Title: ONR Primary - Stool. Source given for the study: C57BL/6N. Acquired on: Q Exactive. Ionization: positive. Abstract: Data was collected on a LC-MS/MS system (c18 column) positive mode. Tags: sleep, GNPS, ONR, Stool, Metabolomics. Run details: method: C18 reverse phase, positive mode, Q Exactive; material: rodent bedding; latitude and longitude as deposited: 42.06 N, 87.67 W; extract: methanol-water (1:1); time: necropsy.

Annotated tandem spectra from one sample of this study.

MsmsSpectrum(id="F1", chargeState="1+", precursorMz=147.0440, rtSec=133, msms=[(91.0542,373,"C7H7+ (C2O2 lost)"),(119.0491,999,"C8H7O+ (CO lost)"),(120.0523,53),(147.0440,774,"precursor")])
Assignment: The ion is C9H7O2+. (p = 1.00)

MsmsSpectrum(id="F2", chargeState="1+", precursorMz=147.0439, rtSec=164, msms=[(91.0542,384,"C7H7+ (C2O2 lost)"),(119.0491,999,"C8H7O+ (CO lost)"),(120.0524,46),(147.0439,789,"precursor")])
Assignment: The ion is C9H7O2+. Possibly formed in the source. (p = 1.00)

MsmsSpectrum(id="F3", chargeState="1+", precursorMz=147.0439, rtSec=203, msms=[(91.0542,423,"C7H7+ (C2O2 lost)"),(105.0699,30),(119.0491,999,"C8H7O+ (CO lost)"),(119.0853,38),(120.0524,53),(147.0440,801,"precursor")])
Assignment: The ion is C9H7O2+. (p = 1.00)

MsmsSpectrum(id="F4", chargeState="1+", precursorMz=233.0806, rtSec=218, msms=[(129.0698,445,"C10H9+ (C3H4O4 lost)"),(131.0856,122,"C10H11+ (C3H2O4 lost)"),(155.0492,101,"C11H7O+ (C2H6O3 lost)"),(157.0648,216,"C11H9O+ (C2H4O3 lost)"),(158.0728,134,"C11H10O+•"),(174.0674,999,"C11H10O2+•"),(175.0751,213,"C11H11O2+ (C2H2O2 lost)"),(187.0753,851,"C12H11O2+ (CH2O2 lost)"),(189.0908,994,"C12H13O2+ (CO2 lost)"),(190.0940,75),(201.0543,98,"C12H9O3+ (CH4O lost)"),(205.0494,141,"C11H9O4+ (C2H4 lost)"),(215.0700,538,"C13H11O3+ (H2O lost)"),(233.0807,843,"precursor")])
Assignment: C13H13O4+; most likely C13H12O4 as [M+H]+. No structure assigned. (p = 0.94)

MsmsSpectrum(id="F5", chargeState="1+", precursorMz=189.0908, rtSec=218, msms=[(105.0696,12),(128.0618,31),(129.0698,211,"C10H9+ (C2H4O2 lost)"),(131.0858,38,"C10H11+ (C2H2O2 lost)"),(132.0567,21),(133.0644,24,"C9H9O+ (C3H4O lost)"),(143.0853,29,"C11H11+ (CH2O2 lost)"),(157.0647,202,"C11H9O+ (CH4O lost)"),(158.0724,45,"C11H10O+•"),(161.0593,38,"C10H9O2+ (C2H4 lost)"),(161.0969,35,"C11H13O+ (CO lost)"),(174.0675,365,"C11H10O2+•"),(184.0049,25),(189.0908,999,"precursor")])
Assignment: The ion is C12H13O2+. (p = 1.00)

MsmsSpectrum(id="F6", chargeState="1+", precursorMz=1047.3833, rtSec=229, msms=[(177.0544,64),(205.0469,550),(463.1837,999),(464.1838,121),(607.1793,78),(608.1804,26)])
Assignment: Unknown.

MsmsSpectrum(id="F7", chargeState="1+", precursorMz=355.1174, rtSec=239, msms=[(109.0647,57,"C7H9O+"),(137.0596,999,"C8H9O2+"),(151.0389,120,"C8H7O3+"),(187.0752,140,"C12H11O2+ (C8H8O4 lost)"),(201.0542,36),(231.0649,183,"C13H11O4+ (C7H8O2 lost)"),(271.0963,40),(277.0854,105,"C18H13O3+ (C2H6O3 lost)"),(279.1008,56,"C18H15O3+ (C2H4O3 lost)"),(296.1035,36),(305.0801,35),(309.1107,52),(337.1064,93,"C20H17O5+ (H2O lost)"),(355.1177,103,"precursor")])
Assignment: The ion is C20H19O6+. (p = 1.00)

MsmsSpectrum(id="F8", chargeState="1+", precursorMz=207.0651, rtSec=244, msms=[(84.9599,267),(91.0543,417,"C7H7+ (C4H4O4 lost)"),(119.0491,626,"C8H7O+ (C3H4O3 lost)"),(136.0519,153,"C8H8O2+•"),(146.0369,64),(147.0440,814,"C9H7O2+ (C2H4O2 lost)"),(149.0600,81,"C9H9O2+ (C2H2O2 lost)"),(151.0754,325,"C9H11O2+ (C2O2 lost)"),(164.0466,256,"C9H8O3+•"),(174.0313,41),(175.0389,457,"C10H7O3+ (CH4O lost)"),(179.0704,326,"C10H11O3+ (CO lost)"),(192.0417,136,"C10H8O4+•"),(207.0651,999,"precursor")])
Assignment: The ion is C11H11O4+. Likely class: Cinnamic acids and derivatives. (p = 1.00)

MsmsSpectrum(id="F9", chargeState="1+", precursorMz=147.0439, rtSec=258, msms=[(91.0542,400,"C7H7+ (C2O2 lost)"),(119.0491,999,"C8H7O+ (CO lost)"),(120.0524,43),(147.0440,791,"precursor")])
Assignment: The ion is C9H7O2+. (p = 1.00)

MsmsSpectrum(id="F10", chargeState="1+", precursorMz=355.1176, rtSec=270, msms=[(107.0490,231,"C7H7O+"),(137.0596,999,"C8H9O2+"),(147.0440,533,"C9H7O2+"),(201.0545,518,"C12H9O3+ (C8H10O3 lost)"),(207.0804,131,"C15H11O+ (C5H8O5 lost)"),(211.0752,152,"C14H11O2+ (C6H8O4 lost)"),(235.0746,243,"C16H11O2+ (C4H8O4 lost)"),(267.1011,127,"C17H15O3+ (C3H4O3 lost)"),(271.0967,149,"C16H15O4+ (C4H4O2 lost)"),(277.0853,149,"C18H13O3+ (C2H6O3 lost)"),(305.0796,207,"C19H13O4+ (CH6O2 lost)"),(323.0898,164),(337.1060,229,"C20H17O5+ (H2O lost)"),(355.1190,210,"precursor")])
Assignment: The ion is C20H19O6+. (p = 1.00)

MsmsSpectrum(id="F11", chargeState="1+", precursorMz=207.0650, rtSec=274, msms=[(55.0183,437,"C3H3O+ (C8H8O3 lost)"),(84.9597,389),(91.0542,639,"C7H7+ (C4H4O4 lost)"),(119.0491,586,"C8H7O+ (C3H4O3 lost)"),(136.0518,421,"C8H8O2+•"),(143.9966,93),(146.0360,94),(147.0439,475,"C9H7O2+ (C2H4O2 lost)"),(151.0753,998,"C9H11O2+ (C2O2 lost)"),(164.0469,279,"C9H8O3+•"),(175.0385,143,"C10H7O3+ (CH4O lost)"),(179.0703,596,"C10H11O3+ (CO lost)"),(192.0415,173,"C10H8O4+•"),(207.0649,999,"precursor")])
Assignment: C11H11O4+; most likely C11H10O4 as [M+H]+. No structure assigned. (p = 0.93)

MsmsSpectrum(id="F12", chargeState="1+", precursorMz=229.1222, rtSec=278, msms=[(67.0546,79,"C5H7+ (C10H10O2 lost)"),(91.0542,156,"C7H7+ (C8H10O2 lost)"),(105.0699,140,"C8H9+ (C7H8O2 lost)"),(107.0491,87,"C7H7O+ (C8H10O lost)"),(107.0855,102,"C8H11+ (C7H6O2 lost)"),(109.1010,118,"C8H13+ (C7H4O2 lost)"),(129.0698,164,"C10H9+ (C5H8O2 lost)"),(135.0440,999,"C8H7O2+ (C7H10 lost)"),(143.0855,336,"C11H11+ (C4H6O2 lost)"),(149.0597,450,"C9H9O2+ (C6H8 lost)"),(157.1013,121,"C12H13+ (C3H4O2 lost)"),(173.0597,441,"C11H9O2+ (C4H8 lost)"),(187.0753,536,"C12H11O2+ (C3H6 lost)"),(229.1223,915,"precursor")])
Assignment: The ion is C15H17O2+. (p = 0.99)
